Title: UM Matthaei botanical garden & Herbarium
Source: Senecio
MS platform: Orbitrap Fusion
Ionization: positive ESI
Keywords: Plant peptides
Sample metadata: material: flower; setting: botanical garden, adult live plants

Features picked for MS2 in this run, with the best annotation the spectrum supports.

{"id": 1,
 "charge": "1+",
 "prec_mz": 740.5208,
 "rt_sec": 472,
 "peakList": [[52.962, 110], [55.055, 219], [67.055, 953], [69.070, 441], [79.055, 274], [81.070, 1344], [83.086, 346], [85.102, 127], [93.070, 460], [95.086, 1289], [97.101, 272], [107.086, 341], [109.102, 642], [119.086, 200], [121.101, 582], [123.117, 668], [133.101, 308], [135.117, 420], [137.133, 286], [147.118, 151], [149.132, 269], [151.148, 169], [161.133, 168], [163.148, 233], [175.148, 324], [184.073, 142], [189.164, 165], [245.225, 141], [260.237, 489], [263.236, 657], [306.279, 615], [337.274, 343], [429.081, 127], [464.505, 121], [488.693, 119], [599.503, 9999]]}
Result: Level 3: PE 36:4 | C41H74NO8P | [M+H]+.
Peak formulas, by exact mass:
  m/z 67.055 C5H7+
  m/z 69.070 C5H9+
  m/z 81.070 C6H9+
  m/z 93.070 C7H9+
  m/z 95.086 C7H11+
  m/z 109.102 C8H13+
  m/z 121.101 C9H13+
  m/z 123.117 C9H15+
  m/z 135.117 C10H15+
  m/z 260.237 C18H30N+
  m/z 263.236 C18H31O+
  m/z 306.279 C20H36NO+
  m/z 599.503 C39H67O4+

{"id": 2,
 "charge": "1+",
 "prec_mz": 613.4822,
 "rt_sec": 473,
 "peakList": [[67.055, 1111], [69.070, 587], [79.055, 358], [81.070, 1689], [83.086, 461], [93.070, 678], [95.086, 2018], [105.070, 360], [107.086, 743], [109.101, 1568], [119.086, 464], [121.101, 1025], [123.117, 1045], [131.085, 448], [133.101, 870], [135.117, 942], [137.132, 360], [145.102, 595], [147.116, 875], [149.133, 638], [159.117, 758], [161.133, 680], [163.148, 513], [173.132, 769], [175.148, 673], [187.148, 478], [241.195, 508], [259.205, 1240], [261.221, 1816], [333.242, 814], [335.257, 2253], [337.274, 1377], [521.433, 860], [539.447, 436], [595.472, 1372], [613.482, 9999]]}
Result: C39H65O5+; most likely C39H64O5 as [M+H]+. No structure assigned. Class: Glycerolipids.
Peak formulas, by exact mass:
  m/z 67.055 C5H7+
  m/z 69.070 C5H9+
  m/z 79.055 C6H7+
  m/z 81.070 C6H9+
  m/z 83.086 C6H11+
  m/z 93.070 C7H9+
  m/z 95.086 C7H11+
  m/z 105.070 C8H9+
  m/z 107.086 C8H11+
  m/z 109.101 C8H13+
  m/z 119.086 C9H11+
  m/z 121.101 C9H13+
  m/z 123.117 C9H15+
  m/z 131.085 C10H11+
  m/z 133.101 C10H13+
  m/z 135.117 C10H15+
  m/z 137.132 C10H17+
  m/z 145.102 C11H13+
  m/z 147.116 C11H15+
  m/z 149.133 C11H17+
  m/z 159.117 C12H15+
  m/z 161.133 C12H17+
  m/z 163.148 C12H19+
  m/z 173.132 C13H17+
  m/z 175.148 C13H19+
  m/z 187.148 C14H19+
  m/z 241.195 C18H25+
  m/z 259.205 C18H27O+
  m/z 261.221 C18H29O+
  m/z 333.242 C21H33O3+
  m/z 335.257 C21H35O3+
  m/z 337.274 C21H37O3+
  m/z 521.433 C36H57O2+
  m/z 539.447 C36H59O3+
  m/z 595.472 C39H63O4+
  m/z 613.482 C39H65O5+ precursor

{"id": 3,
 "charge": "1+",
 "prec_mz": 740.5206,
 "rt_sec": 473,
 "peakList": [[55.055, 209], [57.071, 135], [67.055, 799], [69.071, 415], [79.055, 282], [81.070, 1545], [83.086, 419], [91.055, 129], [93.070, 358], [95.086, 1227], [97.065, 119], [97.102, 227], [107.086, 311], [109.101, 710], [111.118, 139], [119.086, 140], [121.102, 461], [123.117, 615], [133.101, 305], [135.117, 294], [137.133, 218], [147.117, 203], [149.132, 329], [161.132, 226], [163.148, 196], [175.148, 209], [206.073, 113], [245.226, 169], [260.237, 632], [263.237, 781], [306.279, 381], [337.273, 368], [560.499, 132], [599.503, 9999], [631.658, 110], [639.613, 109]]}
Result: [M+H]+ of PE 36:4, C41H74NO8P (rule-based lipid annotation).
Peak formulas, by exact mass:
  m/z 67.055 C5H7+
  m/z 69.071 C5H9+
  m/z 81.070 C6H9+
  m/z 83.086 C6H11+
  m/z 95.086 C7H11+
  m/z 109.101 C8H13+
  m/z 121.102 C9H13+
  m/z 123.117 C9H15+
  m/z 260.237 C18H30N+
  m/z 263.237 C18H31O+
  m/z 599.503 C39H67O4+

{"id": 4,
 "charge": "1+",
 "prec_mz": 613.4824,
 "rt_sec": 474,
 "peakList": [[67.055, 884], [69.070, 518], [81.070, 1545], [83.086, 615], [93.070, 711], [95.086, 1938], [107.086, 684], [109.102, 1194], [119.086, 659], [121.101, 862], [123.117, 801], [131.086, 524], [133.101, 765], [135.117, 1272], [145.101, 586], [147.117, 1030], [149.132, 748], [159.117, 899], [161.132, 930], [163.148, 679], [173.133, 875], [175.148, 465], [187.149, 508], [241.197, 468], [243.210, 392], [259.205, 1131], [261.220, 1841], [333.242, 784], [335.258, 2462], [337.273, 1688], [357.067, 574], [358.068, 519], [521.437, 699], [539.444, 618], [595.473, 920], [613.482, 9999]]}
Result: C39H65O5+; most likely C39H64O5 as [M+H]+. No structure assigned.
Peak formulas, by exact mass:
  m/z 67.055 C5H7+
  m/z 69.070 C5H9+
  m/z 81.070 C6H9+
  m/z 83.086 C6H11+
  m/z 93.070 C7H9+
  m/z 95.086 C7H11+
  m/z 107.086 C8H11+
  m/z 109.102 C8H13+
  m/z 119.086 C9H11+
  m/z 121.101 C9H13+
  m/z 123.117 C9H15+
  m/z 131.086 C10H11+
  m/z 133.101 C10H13+
  m/z 135.117 C10H15+
  m/z 145.101 C11H13+
  m/z 147.117 C11H15+
  m/z 149.132 C11H17+
  m/z 159.117 C12H15+
  m/z 161.132 C12H17+
  m/z 163.148 C12H19+
  m/z 173.133 C13H17+
  m/z 175.148 C13H19+
  m/z 187.149 C14H19+
  m/z 243.210 C18H27+
  m/z 259.205 C18H27O+
  m/z 261.220 C18H29O+
  m/z 333.242 C21H33O3+
  m/z 335.258 C21H35O3+
  m/z 337.273 C21H37O3+
  m/z 521.437 C36H57O2+
  m/z 539.444 C36H59O3+
  m/z 595.473 C39H63O4+
  m/z 613.482 C39H65O5+ precursor

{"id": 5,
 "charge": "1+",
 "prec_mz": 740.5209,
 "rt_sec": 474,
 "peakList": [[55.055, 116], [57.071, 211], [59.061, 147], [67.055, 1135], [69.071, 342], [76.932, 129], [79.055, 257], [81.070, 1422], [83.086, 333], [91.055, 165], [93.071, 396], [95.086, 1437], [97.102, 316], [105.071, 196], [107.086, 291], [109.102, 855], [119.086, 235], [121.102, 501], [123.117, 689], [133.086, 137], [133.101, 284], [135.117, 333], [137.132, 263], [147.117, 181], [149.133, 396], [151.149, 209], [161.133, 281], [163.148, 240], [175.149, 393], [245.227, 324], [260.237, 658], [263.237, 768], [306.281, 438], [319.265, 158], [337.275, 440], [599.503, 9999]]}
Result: PE 36:4, C41H74NO8P, [M+H]+; phosphatidylethanolamine by its class-specific fragments. Sum composition; the individual chains are not resolved.
Peak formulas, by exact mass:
  m/z 67.055 C5H7+
  m/z 81.070 C6H9+
  m/z 95.086 C7H11+
  m/z 109.102 C8H13+
  m/z 121.102 C9H13+
  m/z 123.117 C9H15+
  m/z 260.237 C18H30N+
  m/z 263.237 C18H31O+
  m/z 306.281 C20H36NO+
  m/z 337.275 C21H37O3+
  m/z 599.503 C39H67O4+

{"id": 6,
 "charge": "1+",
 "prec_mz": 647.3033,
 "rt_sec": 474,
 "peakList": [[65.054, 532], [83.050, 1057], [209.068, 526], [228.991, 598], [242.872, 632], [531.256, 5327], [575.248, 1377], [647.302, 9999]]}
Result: Composition C32H48NaO12+; not identified further.
Peak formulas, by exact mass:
  m/z 83.050 C5H7O+
  m/z 531.256 C27H40NaO9+
  m/z 647.302 C32H48NaO12+ precursor

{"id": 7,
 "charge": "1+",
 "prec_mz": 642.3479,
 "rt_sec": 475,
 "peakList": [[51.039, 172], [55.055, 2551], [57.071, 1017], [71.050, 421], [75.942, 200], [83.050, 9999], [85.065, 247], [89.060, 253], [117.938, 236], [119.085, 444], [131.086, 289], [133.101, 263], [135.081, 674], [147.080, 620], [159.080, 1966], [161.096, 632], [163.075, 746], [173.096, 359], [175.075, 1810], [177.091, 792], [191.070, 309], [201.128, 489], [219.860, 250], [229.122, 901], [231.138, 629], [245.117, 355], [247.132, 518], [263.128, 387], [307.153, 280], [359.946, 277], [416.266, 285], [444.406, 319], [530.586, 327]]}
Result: C32H52NO12+; most likely C32H48O12 as [M+NH4]+. No structure assigned.
Peak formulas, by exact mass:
  m/z 55.055 C4H7+
  m/z 57.071 C4H9+
  m/z 71.050 C4H7O+
  m/z 83.050 C5H7O+
  m/z 119.085 C9H11+
  m/z 135.081 C9H11O+
  m/z 147.080 C10H11O+
  m/z 159.080 C11H11O+
  m/z 161.096 C11H13O+
  m/z 163.075 C10H11O2+
  m/z 175.075 C11H11O2+
  m/z 177.091 C11H13O2+
  m/z 201.128 C14H17O+
  m/z 229.122 C15H17O2+
  m/z 231.138 C15H19O2+
  m/z 247.132 C15H19O3+

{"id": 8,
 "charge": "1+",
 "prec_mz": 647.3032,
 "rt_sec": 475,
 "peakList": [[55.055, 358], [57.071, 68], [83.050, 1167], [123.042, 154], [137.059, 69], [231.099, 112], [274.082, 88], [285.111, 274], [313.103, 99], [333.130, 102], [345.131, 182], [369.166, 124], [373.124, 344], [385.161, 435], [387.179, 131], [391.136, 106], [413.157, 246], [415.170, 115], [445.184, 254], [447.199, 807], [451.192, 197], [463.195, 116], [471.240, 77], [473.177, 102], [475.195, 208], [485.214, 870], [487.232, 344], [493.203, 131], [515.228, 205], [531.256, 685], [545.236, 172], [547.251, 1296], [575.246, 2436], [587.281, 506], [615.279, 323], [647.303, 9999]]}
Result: C32H48NaO12+; most likely C32H48O12 as [M+Na]+. No structure assigned.
Peak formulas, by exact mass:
  m/z 55.055 C4H7+
  m/z 83.050 C5H7O+
  m/z 123.042 C5H8NaO2+
  m/z 231.099 C12H16NaO3+
  m/z 285.111 C15H18NaO4+
  m/z 313.103 C25H13+
  m/z 333.130 C16H22NaO6+
  m/z 345.131 C17H22NaO6+
  m/z 369.166 C20H26NaO5+
  m/z 385.161 C20H26NaO6+
  m/z 391.136 C18H24NaO8+
  m/z 413.157 C21H26NaO7+
  m/z 447.199 C22H32NaO8+
  m/z 473.177 C23H30NaO9+
  m/z 485.214 C25H34NaO8+
  m/z 493.203 C23H34NaO10+
  m/z 515.228 C26H36NaO9+
  m/z 531.256 C27H40NaO9+
  m/z 545.236 C27H38NaO10+
  m/z 547.251 C27H40NaO10+
  m/z 575.246 C28H40NaO11+
  m/z 587.281 C30H44NaO10+
  m/z 615.279 C31H44NaO11+
  m/z 647.303 C32H48NaO12+ precursor

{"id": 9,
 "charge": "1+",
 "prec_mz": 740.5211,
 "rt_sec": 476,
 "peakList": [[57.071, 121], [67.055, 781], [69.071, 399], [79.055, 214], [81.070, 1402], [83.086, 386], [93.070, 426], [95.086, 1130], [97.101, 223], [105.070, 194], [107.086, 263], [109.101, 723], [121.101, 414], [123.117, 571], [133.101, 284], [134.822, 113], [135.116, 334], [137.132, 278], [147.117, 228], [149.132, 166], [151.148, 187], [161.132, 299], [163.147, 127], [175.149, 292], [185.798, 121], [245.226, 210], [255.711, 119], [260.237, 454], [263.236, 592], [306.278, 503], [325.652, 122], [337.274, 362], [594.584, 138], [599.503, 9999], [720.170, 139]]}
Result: [M+H]+ of PE 36:4, C41H74NO8P (rule-based lipid annotation). Sum composition; the individual chains are not resolved.
Peak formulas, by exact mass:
  m/z 67.055 C5H7+
  m/z 81.070 C6H9+
  m/z 93.070 C7H9+
  m/z 95.086 C7H11+
  m/z 109.101 C8H13+
  m/z 121.101 C9H13+
  m/z 123.117 C9H15+
  m/z 260.237 C18H30N+
  m/z 263.236 C18H31O+
  m/z 306.278 C20H36NO+
  m/z 599.503 C39H67O4+

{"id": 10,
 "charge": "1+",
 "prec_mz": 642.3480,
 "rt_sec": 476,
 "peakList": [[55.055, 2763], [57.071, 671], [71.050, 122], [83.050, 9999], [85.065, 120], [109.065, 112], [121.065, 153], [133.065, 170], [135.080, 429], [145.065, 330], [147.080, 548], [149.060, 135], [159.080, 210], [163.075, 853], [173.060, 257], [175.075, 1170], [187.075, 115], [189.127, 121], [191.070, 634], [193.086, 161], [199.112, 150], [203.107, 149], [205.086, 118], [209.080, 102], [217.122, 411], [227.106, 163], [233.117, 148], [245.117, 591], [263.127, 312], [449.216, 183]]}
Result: C32H52NO12+; most likely C32H48O12 as [M+NH4]+. No structure assigned.
Peak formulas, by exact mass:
  m/z 55.055 C4H7+
  m/z 57.071 C4H9+
  m/z 83.050 C5H7O+
  m/z 135.080 C9H11O+
  m/z 147.080 C10H11O+
  m/z 163.075 C10H11O2+
  m/z 175.075 C11H11O2+
  m/z 191.070 C11H11O3+
  m/z 217.122 C14H17O2+
  m/z 245.117 C15H17O3+

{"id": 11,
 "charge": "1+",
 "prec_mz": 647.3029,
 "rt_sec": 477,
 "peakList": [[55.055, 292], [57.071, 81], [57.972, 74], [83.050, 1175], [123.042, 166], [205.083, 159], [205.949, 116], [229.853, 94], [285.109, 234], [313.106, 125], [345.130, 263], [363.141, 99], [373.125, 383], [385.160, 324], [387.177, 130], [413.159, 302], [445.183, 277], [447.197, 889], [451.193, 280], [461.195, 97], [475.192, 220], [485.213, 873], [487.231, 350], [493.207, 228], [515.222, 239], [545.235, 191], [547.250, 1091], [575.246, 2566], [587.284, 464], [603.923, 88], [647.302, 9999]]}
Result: C32H48NaO12+; most likely C32H48O12 as [M+Na]+. No structure assigned.
Peak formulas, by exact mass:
  m/z 55.055 C4H7+
  m/z 83.050 C5H7O+
  m/z 123.042 C5H8NaO2+
  m/z 205.083 C10H14NaO3+
  m/z 285.109 C15H18NaO4+
  m/z 345.130 C17H22NaO6+
  m/z 373.125 C18H22NaO7+
  m/z 387.177 C20H28NaO6+
  m/z 413.159 C21H26NaO7+
  m/z 445.183 C22H30NaO8+
  m/z 447.197 C22H32NaO8+
  m/z 451.193 C21H32NaO9+
  m/z 475.192 C23H32NaO9+
  m/z 485.213 C25H34NaO8+
  m/z 545.235 C27H38NaO10+
  m/z 547.250 C27H40NaO10+
  m/z 575.246 C28H40NaO11+
  m/z 587.284 C30H44NaO10+
  m/z 647.302 C32H48NaO12+ precursor

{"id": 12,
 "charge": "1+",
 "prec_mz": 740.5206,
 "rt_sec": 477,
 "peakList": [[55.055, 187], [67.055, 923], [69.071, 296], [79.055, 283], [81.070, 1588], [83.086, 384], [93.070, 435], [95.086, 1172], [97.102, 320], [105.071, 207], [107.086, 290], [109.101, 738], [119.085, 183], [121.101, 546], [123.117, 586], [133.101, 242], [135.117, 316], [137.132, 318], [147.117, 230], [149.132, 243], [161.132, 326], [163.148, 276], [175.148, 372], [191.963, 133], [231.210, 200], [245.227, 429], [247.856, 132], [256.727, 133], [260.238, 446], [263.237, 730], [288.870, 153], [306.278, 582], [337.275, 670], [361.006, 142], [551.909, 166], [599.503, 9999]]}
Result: PE 36:4, C41H74NO8P, [M+H]+; phosphatidylethanolamine by its class-specific fragments.
Peak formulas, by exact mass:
  m/z 67.055 C5H7+
  m/z 81.070 C6H9+
  m/z 93.070 C7H9+
  m/z 95.086 C7H11+
  m/z 109.101 C8H13+
  m/z 121.101 C9H13+
  m/z 123.117 C9H15+
  m/z 245.227 C18H29+
  m/z 260.238 C18H30N+
  m/z 263.237 C18H31O+
  m/z 306.278 C20H36NO+
  m/z 337.275 C21H37O3+
  m/z 599.503 C39H67O4+
